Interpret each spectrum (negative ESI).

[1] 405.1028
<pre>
| 111.0078 | 2 |
| 191.0563 | 100 | (C7H11O6-)
| 229.0589 | 2 |
| 405.1064 | 2 |
</pre>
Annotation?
Composition C14H22NaO12-; not identified further. Another ion of the same compound would help confirm this. Estimated probability 0.97. It comes off at 37 s. CE 30.

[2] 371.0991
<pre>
| 109.0244 | 3 |
| 135.0448 | 33 | (C8H7O2-)
| 173.0459 | 8 | (C7H9O5-)
| 179.0314 | 6 |
| 191.0558 | 100 | (C7H11O6-)
</pre>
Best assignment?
C16H19O10-; most likely C16H20O10 as [M-H]-. No structure assigned. Class: Organooxygen compounds. Estimated probability 0.94. It comes off at 48 s. CE 30.
Ranked candidates for C16H20O10 [M-H]-: O=C(CC(O)c1ccc(O)c(O)c1)OC1CC(O)(C(=O)O)CC(O)C1O, p=0.25 | O=C(O)C(Cc1ccc(O)c(O)c1)OC1CC(O)(C(=O)O)CC(O)C1O, p=0.03 | something else, p=0.72

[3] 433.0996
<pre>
| 125.0239 | 17 | (C6H5O3-)
| 149.9955 | 15 |
| 168.0060 | 100 | (C7H4O5-•)
| 301.0570 | 7 | (C12H13O9-)
| 415.0913 | 4 |
| 433.0995 | 29 | (C17H21O13- precursor)
</pre>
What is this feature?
Tentative composition C17H21O13-. Estimated probability 0.67. It comes off at 79 s. CE 30.

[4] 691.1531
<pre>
| 179.0348 | 39 | (C9H7O4-)
| 191.0561 | 51 | (C7H11O6-)
| 353.0884 | 100 | (C16H17O9-)
| 448.7916 | 8 |
| 504.9086 | 7 |
</pre>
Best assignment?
C31H31O18-; most likely C31H32O18 as [M-H]-. No structure assigned. Class: Organooxygen compounds. Estimated probability 0.72. It comes off at 96 s. CE 30.

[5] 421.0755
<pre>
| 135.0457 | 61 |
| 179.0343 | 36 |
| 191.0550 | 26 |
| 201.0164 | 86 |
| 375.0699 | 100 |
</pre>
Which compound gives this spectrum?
No confident match or formula. It comes off at 175 s. CE 30.

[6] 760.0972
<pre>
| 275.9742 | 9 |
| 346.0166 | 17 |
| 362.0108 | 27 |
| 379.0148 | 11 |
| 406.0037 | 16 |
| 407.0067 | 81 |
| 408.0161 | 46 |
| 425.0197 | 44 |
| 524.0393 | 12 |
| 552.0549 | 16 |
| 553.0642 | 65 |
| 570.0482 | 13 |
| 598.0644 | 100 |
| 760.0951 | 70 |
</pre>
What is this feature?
No annotation. It comes off at 191 s. CE 30.

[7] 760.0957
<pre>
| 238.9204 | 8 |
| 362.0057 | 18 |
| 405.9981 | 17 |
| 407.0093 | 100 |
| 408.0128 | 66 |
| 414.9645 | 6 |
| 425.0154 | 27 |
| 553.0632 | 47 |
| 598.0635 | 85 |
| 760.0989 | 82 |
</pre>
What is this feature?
No annotation. It comes off at 195 s. CE 30.

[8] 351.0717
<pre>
| 133.0292 | 100 | (C8H5O2-)
| 135.0443 | 70 | (C8H7O2-)
| 173.0455 | 50 | (C7H9O5-)
| 191.0542 | 47 |
</pre>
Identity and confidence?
Composition C16H15O9-; not identified further. Estimated probability 0.96. It comes off at 200 s. CE 30.

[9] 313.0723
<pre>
| 108.0209 | 14 | (C6H4O2-•)
| 109.0295 | 28 | (C6H5O2-)
| 129.0330 | 19 |
| 146.0372 | 41 | (C9H6O2-•)
| 147.0450 | 100 | (C9H7O2-)
| 159.0454 | 13 | (C10H7O2-)
</pre>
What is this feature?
Composition C17H13O6-; not identified further. Estimated probability 1.00. It comes off at 214 s. CE 30.

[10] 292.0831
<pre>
| 103.0552 | 58 | (C8H7-)
| 147.0455 | 100 | (C9H7O2-)
| 164.0732 | 58 |
| 184.0773 | 65 | (C12H10NO-)
| 186.0913 | 52 | (C12H12NO-)
</pre>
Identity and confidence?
C14H14NO6-; most likely C14H15NO6 as [M-H]-. No structure assigned. Class: Carboxylic acids and derivatives. Estimated probability 0.98. It comes off at 214 s. CE 30.
Ranked candidates for C14H15NO6 [M-H]-: O=C(CCC(=O)C(=O)O)NC(Cc1ccccc1)C(=O)O (in silico), p=0.19 | O=C(O)CCC(=O)C(=O)NC(Cc1ccccc1)C(=O)O (in silico), p=0.04 | something else, p=0.77

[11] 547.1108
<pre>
| 147.0443 | 7 | (C9H7O2-)
| 159.0445 | 8 | (C10H7O2-)
| 173.0452 | 11 | (C7H9O5-)
| 191.0547 | 10 |
| 207.0507 | 82 | (C7H11O7-)
| 229.0142 | 32 |
| 295.0635 | 37 |
| 339.0503 | 100 | (C18H11O7-)
</pre>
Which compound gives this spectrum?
Composition C25H23O14-; not identified further. Estimated probability 0.94. It comes off at 215 s. CE 30.

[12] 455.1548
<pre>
| 163.0376 | 18 | (C7H8NaO3-)
| 163.1130 | 27 | (C11H15O-)
| 193.8020 | 5 |
| 207.1023 | 40 | (C12H15O3-)
| 229.0847 | 46 | (C12H14NaO3-)
| 247.0951 | 98 | (C12H16NaO4-)
| 289.1043 | 43 |
| 387.1660 | 100 | (C18H27O9- loss of CHNaO2)
| 409.1589 | 9 |
</pre>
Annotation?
C19H28NaO11-; most likely C18H28O9 as [M-H+HCOONa]-. No structure assigned. Class: Fatty Acyls. Another ion of the same compound would help confirm this. Estimated probability 0.91. It comes off at 218 s. CE 30.

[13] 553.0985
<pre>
| 161.0229 | 8 |
| 168.0066 | 15 | (C7H4O5-•)
| 179.0355 | 27 | (C9H7O4-)
| 201.0154 | 52 |
| 353.1051 | 7 |
| 361.0283 | 9 |
| 391.0655 | 100 |
| 508.8932 | 3 |
| 553.0982 | 7 | (C25H22NaO13- precursor)
</pre>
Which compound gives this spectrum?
C25H22NaO13-; most likely C25H24O13 as [M+Na-2H]-. No structure assigned. Another ion of the same compound would help confirm this. Estimated probability 0.93. It comes off at 221 s. CE 30.

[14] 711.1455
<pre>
| 178.9986 | 5 |
| 191.0567 | 6 | (C7H11O6-)
| 219.0303 | 12 | (C11H7O5-)
| 300.0287 | 73 |
| 301.0346 | 15 |
| 339.0509 | 9 | (C18H11O7-)
| 504.0894 | 4 |
| 625.1411 | 14 | (C27H29O17- loss of C3H2O3)
| 667.1527 | 100 | (C29H31O18- loss of CO2)
</pre>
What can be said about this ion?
C30H31O20-; most likely C30H32O20 as [M-H]-. No structure assigned. Class: Flavonoids. Estimated probability 0.98. It comes off at 223 s. CE 30.
Ranked candidates for C30H32O20 [M-H]-: O=C(O)CC(=O)OCC1OC(OC2C(Oc3c(-c4ccc(O)c(O)c4)oc4cc(O)cc(O)c4c3=O)OC(CO)C(O)C2O)C(O)C(O)C1O (in silico), p=0.14 | O=C(O)CC(=O)OCC1OC(Oc2c(-c3ccc(O)c(O)c3)oc3cc(O)cc(O)c3c2=O)C(OC2OC(CO)C(O)C(O)C2O)C(O)C1O (in silico), p=0.07 | something else, p=0.79

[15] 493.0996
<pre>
| 125.0240 | 55 | (C6H5O3-)
| 151.0032 | 100 |
| 161.0250 | 15 | (C9H5O3-)
| 169.0133 | 59 | (C7H5O5-)
| 179.0369 | 9 |
| 323.0786 | 20 |
| 493.0998 | 51 | (C22H21O13- precursor)
</pre>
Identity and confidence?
C22H21O13-; most likely C22H22O13 as [M-H]-. No structure assigned. Estimated probability 0.99. It comes off at 224 s. CE 30.

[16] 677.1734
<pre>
| 135.0453 | 10 | (C8H7O2-)
| 173.0465 | 28 |
| 179.0352 | 38 | (C9H7O4-)
| 191.0575 | 22 |
| 323.0767 | 6 | (C15H15O8-)
| 335.0781 | 4 | (C16H15O8-)
| 341.0899 | 26 |
| 353.0876 | 66 | (C16H17O9-)
| 515.1403 | 100 | (C22H27O14-)
</pre>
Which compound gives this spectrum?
C31H33O17-; most likely C31H34O17 as [M-H]-. No structure assigned. Class: Organooxygen compounds. Estimated probability 0.99. It comes off at 225 s. CE 30.
Ranked candidates for C31H34O17 [M-H]-: O=C(C=Cc1ccc(O)c(O)c1)OC1CC(O)(C(=O)O)CC(O)C1OC(=O)C=Cc1ccc(OC2OC(CO)C(O)C(O)C2O)c(O)c1, p=0.16 | O=C(C=Cc1ccc(OC2OC(CO)C(O)C(O)C2O)c(O)c1)OC1CC(OC(=O)C=Cc2ccc(O)c(O)c2)(C(=O)O)CC(O)C1O, p=0.04 | something else, p=0.80

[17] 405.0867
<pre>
| 138.9698 | 16 | (C2H3O5S-)
| 164.9861 | 9 | (C4H5O5S-)
| 168.9815 | 8 | (C3H5O6S-)
| 222.9948 | 10 |
| 241.0028 | 100 | (C6H9O8S-)
| 405.0887 | 22 | (C16H21O10S- precursor)
</pre>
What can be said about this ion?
C16H21O10S-; most likely C16H22O10S as [M-H]-. No structure assigned. Estimated probability 0.96. It comes off at 233 s. CE 30.
Ranked candidates for C16H22O10S [M-H]-: C=CCc1ccc(OC2OC(COS(=O)(=O)O)C(O)C(O)C2O)c(OC)c1 (in silico), p=0.06 | CC(=O)CCc1ccc(OC2OC(COS(=O)(=O)O)C(O)C(O)C2O)cc1 (in silico), p=0.04 | something else, p=0.90

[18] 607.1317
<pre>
| 151.0039 | 5 |
| 178.9973 | 4 |
| 190.9576 | 2 |
| 255.0288 | 3 |
| 271.0257 | 5 |
| 300.0283 | 100 | (C15H8O7-•)
| 300.0821 | 3 |
| 301.0356 | 95 | (C15H9O7-)
| 445.0818 | 4 |
| 463.0894 | 93 |
| 463.5340 | 2 |
| 505.0995 | 66 | (C23H21O13-)
| 515.1162 | 9 |
| 516.1215 | 2 |
| 545.1319 | 18 |
| 607.1363 | 4 | (C27H27O16- precursor)
</pre>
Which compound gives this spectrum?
Composition C27H27O16-; not identified further. Class: Flavonoids. Estimated probability 1.00. It comes off at 233 s. CE 30.

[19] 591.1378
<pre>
| 254.9687 | 2 |
| 255.0281 | 4 |
| 284.0336 | 52 |
| 285.0404 | 100 | (C15H9O6-)
| 447.0923 | 27 | (C21H19O11-)
| 489.1046 | 37 | (C23H21O12-)
| 529.1351 | 15 | (C26H25O12- loss of CH2O3)
</pre>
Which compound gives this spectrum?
Composition C27H27O15-; not identified further. Class: Flavonoids. Estimated probability 1.00. It comes off at 239 s. CE 30.

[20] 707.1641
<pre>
| 135.0457 | 4 | (C8H7O2-)
| 173.0470 | 19 |
| 179.0346 | 20 | (C9H7O4-)
| 191.0561 | 23 | (C7H11O6-)
| 295.0601 | 11 | (C17H11O5-)
| 297.0415 | 18 |
| 327.0889 | 14 |
| 339.0501 | 28 | (C18H11O7-)
| 353.0673 | 100 | (C19H13O7-)
| 353.0907 | 24 |
| 371.0813 | 7 |
| 429.0056 | 5 |
| 495.0952 | 8 |
| 513.1049 | 22 | (C25H21O12-)
| 514.1388 | 3 |
| 545.1310 | 60 | (C26H25O13-)
</pre>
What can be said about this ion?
Composition C35H31O16-; not identified further. Class: 2-arylbenzofuran flavonoids. Estimated probability 0.99. It comes off at 239 s. CE 30.

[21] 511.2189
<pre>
| 133.0289 | 6 | (C8H5O2-)
| 135.0456 | 5 | (C8H7O2-)
| 161.0243 | 100 | (C9H5O3-)
| 179.0345 | 8 | (C9H7O4-)
| 313.0352 | 5 |
| 430.9395 | 2 |
| 431.0046 | 26 |
| 511.2183 | 28 | (C25H35O11- precursor)
</pre>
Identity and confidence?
C25H35O11-; most likely C25H36O11 as [M-H]-. No structure assigned. Estimated probability 0.97. It comes off at 242 s. CE 30.

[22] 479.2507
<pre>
| 101.0241 | 100 | (C4H5O3-)
| 119.0345 | 46 | (C4H7O4-)
| 433.2427 | 41 | (C21H37O9- loss of CH2O2)
</pre>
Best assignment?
Composition C22H39O11-; not identified further. Estimated probability 0.98. It comes off at 244 s. CE 30.

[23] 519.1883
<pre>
| 113.0241 | 5 | (C5H5O3-)
| 137.0250 | 3 |
| 161.0236 | 5 | (C9H5O3-)
| 163.0302 | 3 |
| 173.0448 | 100 | (C7H9O5-)
| 179.0362 | 3 |
| 183.1035 | 14 |
| 267.0892 | 2 |
| 314.0421 | 6 |
| 357.1563 | 15 | (C17H25O8-)
| 451.1646 | 2 |
</pre>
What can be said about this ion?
C26H31O11-; most likely C26H32O11 as [M-H]-. No structure assigned. Class: Organooxygen compounds. Estimated probability 0.98. It comes off at 246 s. CE 30.

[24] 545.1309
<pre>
| 133.0295 | 16 | (C8H5O2-)
| 135.0452 | 39 | (C8H7O2-)
| 161.0236 | 99 | (C9H5O3-)
| 173.0446 | 27 | (C7H9O5-)
| 179.0345 | 17 | (C9H7O4-)
| 191.0560 | 100 | (C7H11O6-)
| 193.0486 | 8 |
| 209.1186 | 13 | (C12H17O3-)
| 353.0667 | 34 | (C19H13O7-)
| 365.0889 | 9 |
| 383.1724 | 12 |
</pre>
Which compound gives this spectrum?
Composition C26H25O13-; not identified further. Estimated probability 0.99. It comes off at 246 s. CE 30.

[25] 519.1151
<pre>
| 161.0240 | 5 | (C9H5O3-)
| 173.0455 | 70 | (C7H9O5-)
| 183.1033 | 6 | (C10H15O3-)
| 201.0159 | 9 |
| 228.7869 | 4 |
| 271.0257 | 5 |
| 299.0206 | 27 |
| 314.0438 | 100 | (C16H10O7-•)
| 315.0510 | 40 | (C16H11O7-)
| 357.1560 | 8 |
| 519.1165 | 5 | (C24H23O13- precursor)
</pre>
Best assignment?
C24H23O13-; most likely C24H24O13 as [M-H]-. No structure assigned. Class: Flavonoids. Estimated probability 0.96. It comes off at 250 s. CE 30.

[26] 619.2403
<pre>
| 133.0299 | 3 |
| 161.0240 | 93 | (C9H5O3-)
| 179.0352 | 16 | (C9H7O4-)
| 180.0365 | 2 |
| 191.0561 | 3 |
| 533.2405 | 8 | (C28H37O10- loss of C3H2O3)
| 575.2508 | 100 | (C30H39O11- loss of CO2)
| 575.7039 | 4 |
</pre>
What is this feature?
Tentative composition C31H39O13-. Estimated probability 0.60. It comes off at 255 s. CE 30.

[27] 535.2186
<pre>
| 133.0302 | 4 | (C8H5O2-)
| 135.0448 | 6 | (C8H7O2-)
| 161.0246 | 100 | (C9H5O3-)
| 179.0356 | 7 | (C9H7O4-)
| 221.0462 | 5 | (C11H9O5-)
| 251.0555 | 3 |
| 281.0648 | 5 |
| 517.2096 | 8 |
| 535.2208 | 28 | (C27H35O11- precursor)
</pre>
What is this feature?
C27H35O11-; most likely C27H36O11 as [M-H]-. No structure assigned. Estimated probability 0.99. It comes off at 258 s. CE 30.

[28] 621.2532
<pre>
| 135.0444 | 11 | (C8H7O2-)
| 161.0238 | 100 | (C9H5O3-)
| 162.0274 | 6 |
| 179.0348 | 18 | (C9H7O4-)
| 373.2608 | 10 |
| 535.2508 | 6 |
| 575.2527 | 14 |
| 577.2338 | 29 |
| 577.2634 | 88 | (C30H41O11- loss of CO2)
</pre>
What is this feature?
Composition C31H41O13-; not identified further. Estimated probability 0.97. It comes off at 259 s. CE 30.

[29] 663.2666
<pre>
| 133.0296 | 7 | (C8H5O2-)
| 161.0240 | 58 | (C9H5O3-)
| 179.0357 | 14 | (C9H7O4-)
| 577.2613 | 6 |
| 619.2770 | 100 | (C32H43O12- loss of CO2)
| 622.6385 | 2 |
</pre>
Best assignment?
C33H43O14-; most likely C33H44O14 as [M-H]-. No structure assigned. Estimated probability 0.98. It comes off at 261 s. CE 30.

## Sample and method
Source: Ipomoea batatas
Mass spectrometer: Shimadzu LCMS-9030
Study design: Leaf metabolite profiles of four sweet potato cultivars grown in a randomized block trial in South Africa were compared by untargeted LC-MS. The aim was to find biochemical differences between cultivars.
Strain: Atacama
Material: leaves
Extract: 80% methanol
Method: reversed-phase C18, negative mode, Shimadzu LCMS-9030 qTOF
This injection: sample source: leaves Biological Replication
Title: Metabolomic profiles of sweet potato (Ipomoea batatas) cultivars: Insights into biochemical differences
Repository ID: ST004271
